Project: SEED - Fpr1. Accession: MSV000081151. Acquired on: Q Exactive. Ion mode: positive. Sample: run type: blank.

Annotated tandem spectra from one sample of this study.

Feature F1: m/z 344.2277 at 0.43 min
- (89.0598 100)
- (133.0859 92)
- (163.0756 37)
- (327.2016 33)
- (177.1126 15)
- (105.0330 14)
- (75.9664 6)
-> heptaethylene glycol, OCCOCCOCCOCCOCCOCCOCCO or a close isomer (C14H30O8, [M+NH4]+). Class: Organooxygen compounds.
Candidates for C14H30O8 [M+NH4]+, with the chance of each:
- heptaethylene glycol, OCCOCCOCCOCCOCCOCCOCCO 0.43
- none of these 0.57
Annotated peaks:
- 327.2016 = C14H31O8+
- 177.1126 = C8H17O4+
- 163.0756 = C10H11O2+
- 133.0859 = C6H13O3+
- 105.0330 = C7H5O+
- 89.0598 = C4H9O2+

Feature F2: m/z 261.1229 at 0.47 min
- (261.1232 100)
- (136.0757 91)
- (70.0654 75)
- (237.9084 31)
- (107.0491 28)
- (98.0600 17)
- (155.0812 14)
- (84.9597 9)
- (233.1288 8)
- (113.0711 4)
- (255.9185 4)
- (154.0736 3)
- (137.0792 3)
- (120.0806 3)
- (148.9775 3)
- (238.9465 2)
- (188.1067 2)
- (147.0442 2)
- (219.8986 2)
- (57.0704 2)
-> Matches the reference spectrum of cyclo(tyrosyl-prolyl). Formula C14H16N2O3, ion [M+H]+, structure O=C1NC(Cc2ccc(O)cc2)C(=O)N2CCCC12. Compound class: Organic acids and derivatives > Carboxylic acids and derivatives.
Annotated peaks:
- 261.1232 = C14H17N2O3+ precursor
- 233.1288 = C13H17N2O2+
- 188.1067 = C12H14NO+
- 155.0812 = C7H11N2O2+ (piece *C1NC(=O)C2CCCN2C1=O)
- 147.0442 = C9H7O2+
- 136.0757 = C8H10NO+ tyrosine immonium
- 113.0711 = C5H9N2O+
- 107.0491 = C7H7O+ hydroxybenzyl
- 98.0600 = C5H8NO+
- 70.0654 = C4H8N+ pyrrolinium (proline/pyrrolidine immonium)

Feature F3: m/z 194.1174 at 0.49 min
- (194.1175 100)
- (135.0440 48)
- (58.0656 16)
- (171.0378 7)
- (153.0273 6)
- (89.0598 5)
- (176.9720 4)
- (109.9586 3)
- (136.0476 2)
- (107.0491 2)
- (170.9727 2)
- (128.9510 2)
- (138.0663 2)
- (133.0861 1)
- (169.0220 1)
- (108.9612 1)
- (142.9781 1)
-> Composition C11H16NO2+; not identified further.
Candidates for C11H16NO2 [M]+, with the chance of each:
- (4-carboxyphenyl)methyl-trimethylazanium, C[N+](C)(C)Cc1ccc(C(=O)O)cc1 0.33
- none of these 0.67
Annotated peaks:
- 194.1175 = C11H16NO2+ precursor
- 135.0440 = C8H7O2+
- 107.0491 = C7H7O+
- 58.0656 = C3H8N+

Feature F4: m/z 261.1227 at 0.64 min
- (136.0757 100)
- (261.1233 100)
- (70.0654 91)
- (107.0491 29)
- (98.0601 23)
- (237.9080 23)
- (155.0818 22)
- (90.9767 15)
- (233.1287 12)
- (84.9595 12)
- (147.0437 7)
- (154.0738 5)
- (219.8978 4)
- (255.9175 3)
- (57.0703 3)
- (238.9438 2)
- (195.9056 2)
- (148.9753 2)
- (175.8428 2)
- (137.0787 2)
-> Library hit: cyclo(tyrosyl-prolyl); C14H16N2O3; [M+H]+; O=C1NC(Cc2ccc(O)cc2)C(=O)N2CCCC12. A positional isomer or stereoisomer could give the same spectrum. Belongs to Organic acids and derivatives / Carboxylic acids and derivatives.
Annotated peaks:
- 261.1233 = C14H17N2O3+ precursor
- 233.1287 = C13H17N2O2+
- 155.0818 = C7H11N2O2+ (piece *C1NC(=O)C2CCCN2C1=O)
- 147.0437 = C9H7O2+
- 136.0757 = C8H10NO+ tyrosine immonium
- 107.0491 = C7H7O+ hydroxybenzyl
- 98.0601 = C5H8NO+
- 70.0654 = C4H8N+ pyrrolinium (proline/pyrrolidine immonium)

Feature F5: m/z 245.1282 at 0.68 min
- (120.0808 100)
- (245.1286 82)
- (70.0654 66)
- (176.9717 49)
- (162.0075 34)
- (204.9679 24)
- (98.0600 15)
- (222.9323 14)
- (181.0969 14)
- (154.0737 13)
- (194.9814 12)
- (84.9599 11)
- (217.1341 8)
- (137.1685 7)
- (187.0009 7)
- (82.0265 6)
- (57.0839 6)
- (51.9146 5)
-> C14H17N2O2+; most likely C14H16N2O2 as [M+H]+. No structure assigned. Class: Carboxylic acids and derivatives.
Candidates, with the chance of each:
- cyclo(L-Phe-D-Pro), O=C1NC(Cc2ccccc2)C(=O)N2CCCC12 as [M+H]+ 0.29
- Prolylyphenylalanine, O=C(O)C(Cc1ccccc1)NC(=O)C1CCCN1 as [M+H-H2O]+ 0.03
- none of these 0.68
Annotated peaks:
- 245.1286 = C14H17N2O2+ precursor
- 217.1341 = C13H17N2O+
- 181.0969 = C9H13N2O2+
- 154.0737 = C7H10N2O2+•
- 120.0808 = C8H10N+
- 98.0600 = C5H8NO+
- 70.0654 = C4H8N+

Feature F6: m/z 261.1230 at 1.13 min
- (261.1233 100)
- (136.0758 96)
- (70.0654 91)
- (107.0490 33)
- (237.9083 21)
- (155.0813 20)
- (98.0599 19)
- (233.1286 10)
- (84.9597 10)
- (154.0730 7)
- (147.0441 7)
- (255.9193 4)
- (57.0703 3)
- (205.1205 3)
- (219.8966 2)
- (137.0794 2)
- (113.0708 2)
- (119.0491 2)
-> [M+H]+, C14H16N2O3, O=C1NC(Cc2ccc(O)cc2)C(=O)N2CCCC12, cyclo(tyrosyl-prolyl) [level 2]. Belongs to Organic acids and derivatives > Carboxylic acids and derivatives.
Annotated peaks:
- 261.1233 = C14H17N2O3+ precursor
- 233.1286 = C13H17N2O2+
- 155.0813 = C7H11N2O2+ (piece *C1NC(=O)C2CCCN2C1=O)
- 147.0441 = C9H7O2+
- 136.0758 = C8H10NO+ tyrosine immonium
- 119.0491 = C8H7O+
- 113.0708 = C5H9N2O+
- 107.0490 = C7H7O+ hydroxybenzyl
- 98.0599 = C5H8NO+
- 70.0654 = C4H8N+ pyrrolinium (proline/pyrrolidine immonium)

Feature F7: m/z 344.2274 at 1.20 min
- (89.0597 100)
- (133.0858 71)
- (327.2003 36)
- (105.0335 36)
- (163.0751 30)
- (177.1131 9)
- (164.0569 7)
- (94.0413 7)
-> heptaethylene glycol, OCCOCCOCCOCCOCCOCCOCCO or a close isomer (C14H30O8, [M+NH4]+). Class: Organooxygen compounds.
Candidates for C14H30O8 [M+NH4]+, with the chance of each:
- heptaethylene glycol, OCCOCCOCCOCCOCCOCCOCCO 0.43
- none of these 0.57
Annotated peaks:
- 327.2003 = C14H31O8+
- 177.1131 = C8H17O4+
- 163.0751 = C10H11O2+
- 133.0858 = C6H13O3+
- 105.0335 = C7H5O+
- 89.0597 = C4H9O2+

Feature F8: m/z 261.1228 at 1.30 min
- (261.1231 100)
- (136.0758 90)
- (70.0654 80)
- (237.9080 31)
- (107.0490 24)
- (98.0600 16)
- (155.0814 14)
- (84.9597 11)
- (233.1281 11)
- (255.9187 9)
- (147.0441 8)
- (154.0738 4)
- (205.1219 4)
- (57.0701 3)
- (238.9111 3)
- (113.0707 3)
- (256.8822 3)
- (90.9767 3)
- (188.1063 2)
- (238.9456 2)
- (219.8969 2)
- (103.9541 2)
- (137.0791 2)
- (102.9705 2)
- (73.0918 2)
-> Putatively cyclo(tyrosyl-prolyl) (C14H16N2O3, [M+H]+): O=C1NC(Cc2ccc(O)cc2)C(=O)N2CCCC12 A positional isomer or stereoisomer could give the same spectrum. Class: Carboxylic acids and derivatives.
Annotated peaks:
- 261.1231 = C14H17N2O3+ precursor
- 233.1281 = C13H17N2O2+
- 188.1063 = C12H14NO+
- 155.0814 = C7H11N2O2+ (piece *C1NC(=O)C2CCCN2C1=O)
- 147.0441 = C9H7O2+
- 136.0758 = C8H10NO+ tyrosine immonium
- 113.0707 = C5H9N2O+
- 107.0490 = C7H7O+ hydroxybenzyl
- 98.0600 = C5H8NO+
- 70.0654 = C4H8N+ pyrrolinium (proline/pyrrolidine immonium)

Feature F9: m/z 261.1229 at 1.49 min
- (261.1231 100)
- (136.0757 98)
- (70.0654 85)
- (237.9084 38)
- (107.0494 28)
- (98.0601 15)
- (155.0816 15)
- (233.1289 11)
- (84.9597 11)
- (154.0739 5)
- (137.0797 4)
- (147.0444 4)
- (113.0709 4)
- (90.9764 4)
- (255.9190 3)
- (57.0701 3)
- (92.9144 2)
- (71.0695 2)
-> Level 2: cyclo(tyrosyl-prolyl) | C14H16N2O3 | [M+H]+ | N12CCCC1C(=O)NC(Cc1ccc(O)cc1)C2=O. Belongs to Carboxylic acids and derivatives.
Annotated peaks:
- 261.1231 = C14H17N2O3+ precursor
- 233.1289 = C13H17N2O2+
- 155.0816 = C7H11N2O2+ (piece *C1NC(=O)C2CCCN2C1=O)
- 147.0444 = C9H7O2+
- 136.0757 = C8H10NO+ tyrosine immonium
- 113.0709 = C5H9N2O+
- 107.0494 = C7H7O+ hydroxybenzyl
- 98.0601 = C5H8NO+
- 70.0654 = C4H8N+ pyrrolinium (proline/pyrrolidine immonium)

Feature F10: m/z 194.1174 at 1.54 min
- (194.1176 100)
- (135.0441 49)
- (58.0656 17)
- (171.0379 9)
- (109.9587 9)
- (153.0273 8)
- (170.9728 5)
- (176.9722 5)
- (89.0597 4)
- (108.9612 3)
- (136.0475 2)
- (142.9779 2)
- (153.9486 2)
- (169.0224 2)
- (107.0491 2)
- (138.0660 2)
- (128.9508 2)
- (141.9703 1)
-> C11H16NO2+; most likely C11H15NO2 as [M+H]+. No structure assigned.
Candidates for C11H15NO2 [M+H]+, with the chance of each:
- Butyl 4-aminobenzoate, CCCCOC(=O)c1ccc(N)cc1 0.11
- none of these 0.89
Annotated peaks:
- 194.1176 = C11H16NO2+ precursor
- 135.0441 = C8H7O2+
- 107.0491 = C7H7O+
- 58.0656 = C3H8N+

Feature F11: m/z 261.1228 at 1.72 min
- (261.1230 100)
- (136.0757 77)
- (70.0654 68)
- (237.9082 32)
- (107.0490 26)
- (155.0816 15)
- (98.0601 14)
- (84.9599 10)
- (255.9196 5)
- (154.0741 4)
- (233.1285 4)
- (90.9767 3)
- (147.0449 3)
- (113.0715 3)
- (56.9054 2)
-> Level 2: cyclo(tyrosyl-prolyl) | C14H16N2O3 | [M+H]+ | O=C1NC(Cc2ccc(O)cc2)C(=O)N2CCCC12. Compound class: Organic acids and derivatives > Carboxylic acids and derivatives.
Annotated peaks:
- 261.1230 = C14H17N2O3+ precursor
- 233.1285 = C13H17N2O2+
- 155.0816 = C7H11N2O2+ (piece *C1NC(=O)C2CCCN2C1=O)
- 147.0449 = C9H7O2+
- 136.0757 = C8H10NO+ tyrosine immonium
- 113.0715 = C5H9N2O+
- 107.0490 = C7H7O+ hydroxybenzyl
- 98.0601 = C5H8NO+
- 70.0654 = C4H8N+ pyrrolinium (proline/pyrrolidine immonium)

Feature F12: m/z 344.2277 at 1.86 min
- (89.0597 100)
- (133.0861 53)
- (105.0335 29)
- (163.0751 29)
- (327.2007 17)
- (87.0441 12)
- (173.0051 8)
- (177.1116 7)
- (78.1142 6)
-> heptaethylene glycol, OCCOCCOCCOCCOCCOCCOCCO or a close isomer (C14H30O8, [M+NH4]+). Class: Organooxygen compounds.
Candidates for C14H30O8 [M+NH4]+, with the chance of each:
- heptaethylene glycol, OCCOCCOCCOCCOCCOCCOCCO 0.43
- none of these 0.57
Annotated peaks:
- 327.2007 = C14H31O8+
- 177.1116 = C8H17O4+
- 163.0751 = C10H11O2+
- 133.0861 = C6H13O3+
- 105.0335 = C7H5O+
- 89.0597 = C4H9O2+
- 87.0441 = C4H7O2+

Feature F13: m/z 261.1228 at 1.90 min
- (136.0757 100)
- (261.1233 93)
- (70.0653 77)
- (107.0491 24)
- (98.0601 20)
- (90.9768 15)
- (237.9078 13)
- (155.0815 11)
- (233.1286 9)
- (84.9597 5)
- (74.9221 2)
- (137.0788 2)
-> Neutral formula C14H16N2O3 ([M+H]+); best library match cyclo(tyrosyl-prolyl), SMILES O=C1NC(Cc2ccc(O)cc2)C(=O)N2CCCC12. Class: Carboxylic acids and derivatives.
Annotated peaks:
- 261.1233 = C14H17N2O3+ precursor
- 233.1286 = C13H17N2O2+
- 155.0815 = C7H11N2O2+ (piece *C1NC(=O)C2CCCN2C1=O)
- 136.0757 = C8H10NO+ tyrosine immonium
- 107.0491 = C7H7O+ hydroxybenzyl
- 98.0601 = C5H8NO+
- 70.0653 = C4H8N+ pyrrolinium (proline/pyrrolidine immonium)

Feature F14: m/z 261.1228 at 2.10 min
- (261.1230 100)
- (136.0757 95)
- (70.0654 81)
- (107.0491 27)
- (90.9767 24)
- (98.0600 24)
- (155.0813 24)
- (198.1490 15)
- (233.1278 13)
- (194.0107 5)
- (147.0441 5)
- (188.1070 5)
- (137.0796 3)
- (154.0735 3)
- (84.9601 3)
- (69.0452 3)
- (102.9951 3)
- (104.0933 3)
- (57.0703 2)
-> Level 2: cyclo(tyrosyl-prolyl) | C14H16N2O3 | [M+H]+ | O=C1NC(Cc2ccc(O)cc2)C(=O)N2CCCC12 No standard was run, so an isomer is possible. Belongs to Organic acids and derivatives > Carboxylic acids and derivatives.
Annotated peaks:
- 261.1230 = C14H17N2O3+ precursor
- 233.1278 = C13H17N2O2+
- 188.1070 = C12H14NO+
- 155.0813 = C7H11N2O2+ (piece *C1NC(=O)C2CCCN2C1=O)
- 147.0441 = C9H7O2+
- 136.0757 = C8H10NO+ tyrosine immonium
- 107.0491 = C7H7O+ hydroxybenzyl
- 98.0600 = C5H8NO+
- 70.0654 = C4H8N+ pyrrolinium (proline/pyrrolidine immonium)

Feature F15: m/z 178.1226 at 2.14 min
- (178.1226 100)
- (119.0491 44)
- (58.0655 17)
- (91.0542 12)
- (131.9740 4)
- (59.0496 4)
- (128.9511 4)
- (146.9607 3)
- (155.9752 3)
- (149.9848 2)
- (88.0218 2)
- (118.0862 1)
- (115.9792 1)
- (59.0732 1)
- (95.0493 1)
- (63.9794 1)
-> Composition C11H16NO+; not identified further.
Candidates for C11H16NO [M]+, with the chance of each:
- (3-formylphenyl)methyl-trimethylazanium, C[N+](C)(C)Cc1cccc(C=O)c1 0.34
- (2-formylphenyl)methyl-trimethylazanium, C[N+](C)(C)Cc1ccccc1C=O 0.27
- trimethyl(phenacyl)azanium, C[N+](C)(C)CC(=O)c1ccccc1 0.16
- (4-formylphenyl)methyl-trimethylazanium, C[N+](C)(C)Cc1ccc(C=O)cc1 0.04
- none of these 0.19
Annotated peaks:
- 178.1226 = C11H16NO+ precursor
- 119.0491 = C8H7O+
- 91.0542 = C7H7+
- 59.0496 = C3H7O+
- 58.0655 = C3H8N+

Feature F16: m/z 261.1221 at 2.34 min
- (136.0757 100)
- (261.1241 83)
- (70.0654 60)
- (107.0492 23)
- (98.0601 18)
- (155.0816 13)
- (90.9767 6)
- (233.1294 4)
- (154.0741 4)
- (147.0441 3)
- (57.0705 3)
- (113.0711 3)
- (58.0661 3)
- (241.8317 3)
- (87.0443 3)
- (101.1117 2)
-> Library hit: cyclo(tyrosyl-prolyl); C14H16N2O3; [M+H]+; O=C1NC(Cc2ccc(O)cc2)C(=O)N2CCCC12. (Organic acids and derivatives > Carboxylic acids and derivatives).
Annotated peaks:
- 261.1241 = C14H17N2O3+ precursor
- 233.1294 = C13H17N2O2+
- 155.0816 = C7H11N2O2+ (piece *C1NC(=O)C2CCCN2C1=O)
- 147.0441 = C9H7O2+
- 136.0757 = C8H10NO+ tyrosine immonium
- 113.0711 = C5H9N2O+
- 107.0492 = C7H7O+ hydroxybenzyl
- 98.0601 = C5H8NO+
- 70.0654 = C4H8N+ pyrrolinium (proline/pyrrolidine immonium)

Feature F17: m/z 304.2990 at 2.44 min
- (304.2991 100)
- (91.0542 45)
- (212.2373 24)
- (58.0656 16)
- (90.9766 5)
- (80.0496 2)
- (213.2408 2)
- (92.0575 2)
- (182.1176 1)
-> Benzododecinium, CCCCCCCCCCCC[N+](C)(C)Cc1ccccc1 or a close isomer (C21H38N, [M]+). Class: Benzene and substituted derivatives.
Candidates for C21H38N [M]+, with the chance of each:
- Benzododecinium, CCCCCCCCCCCC[N+](C)(C)Cc1ccccc1 0.96
- none of these 0.04
Annotated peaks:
- 304.2991 = C21H38N+ precursor
- 212.2373 = C14H30N+
- 91.0542 = C7H7+
- 80.0496 = C5H6N+
- 58.0656 = C3H8N+

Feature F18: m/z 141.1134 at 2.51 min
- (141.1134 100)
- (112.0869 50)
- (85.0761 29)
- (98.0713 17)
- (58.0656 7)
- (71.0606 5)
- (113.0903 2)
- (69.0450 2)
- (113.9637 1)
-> Putatively Methenamine (C6H12N4, [M+H]+): C1N2CN3CN1CN(C2)C3. Class: Triazinanes.
Annotated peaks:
- 141.1134 = C6H13N4+ precursor
- 112.0869 = C5H10N3+
- 98.0713 = C4H8N3+
- 85.0761 = C4H9N2+
- 71.0606 = C3H7N2+
- 58.0656 = C3H8N+

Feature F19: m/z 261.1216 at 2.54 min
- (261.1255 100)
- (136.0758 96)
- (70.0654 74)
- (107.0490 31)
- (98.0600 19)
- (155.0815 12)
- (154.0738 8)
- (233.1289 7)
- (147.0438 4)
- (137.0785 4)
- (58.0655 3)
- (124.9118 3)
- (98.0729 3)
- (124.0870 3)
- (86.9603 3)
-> [M+H]+ of cyclo(tyrosyl-prolyl) (C14H16N2O3); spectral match. O=C1NC(Cc2ccc(O)cc2)C(=O)N2CCCC12. Class: Carboxylic acids and derivatives.
Annotated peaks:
- 261.1255 = C14H17N2O3+ precursor
- 233.1289 = C13H17N2O2+
- 155.0815 = C7H11N2O2+ (piece *C1NC(=O)C2CCCN2C1=O)
- 147.0438 = C9H7O2+
- 136.0758 = C8H10NO+ tyrosine immonium
- 107.0490 = C7H7O+ hydroxybenzyl
- 98.0600 = C5H8NO+
- 70.0654 = C4H8N+ pyrrolinium (proline/pyrrolidine immonium)

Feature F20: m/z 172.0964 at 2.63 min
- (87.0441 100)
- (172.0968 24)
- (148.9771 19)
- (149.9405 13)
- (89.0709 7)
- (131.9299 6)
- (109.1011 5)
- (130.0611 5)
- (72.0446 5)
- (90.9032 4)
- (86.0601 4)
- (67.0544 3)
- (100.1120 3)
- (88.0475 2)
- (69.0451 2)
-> Composition C8H14NO3+; not identified further.
Annotated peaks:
- 172.0968 = C8H14NO3+ precursor
- 87.0441 = C4H7O2+
- 72.0446 = C3H6NO+

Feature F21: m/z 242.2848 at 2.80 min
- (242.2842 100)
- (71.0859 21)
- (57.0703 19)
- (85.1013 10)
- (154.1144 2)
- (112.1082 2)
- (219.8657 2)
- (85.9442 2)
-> Composition C16H36N+; not identified further. Class: Organonitrogen compounds.
Annotated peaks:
- 242.2842 = C16H36N+ precursor
- 85.1013 = C6H13+
- 71.0859 = C5H11+
- 57.0703 = C4H9+

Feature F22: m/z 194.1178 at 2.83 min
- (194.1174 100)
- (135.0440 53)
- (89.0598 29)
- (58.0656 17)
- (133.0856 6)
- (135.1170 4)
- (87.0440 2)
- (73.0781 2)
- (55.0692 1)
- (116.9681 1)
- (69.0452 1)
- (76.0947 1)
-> Composition C11H16NO2+; not identified further.
Candidates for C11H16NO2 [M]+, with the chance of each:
- (4-carboxyphenyl)methyl-trimethylazanium, C[N+](C)(C)Cc1ccc(C(=O)O)cc1 0.15
- none of these 0.85
Annotated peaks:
- 194.1174 = C11H16NO2+ precursor
- 135.1170 = C10H15+
- 135.0440 = C8H7O2+
- 58.0656 = C3H8N+
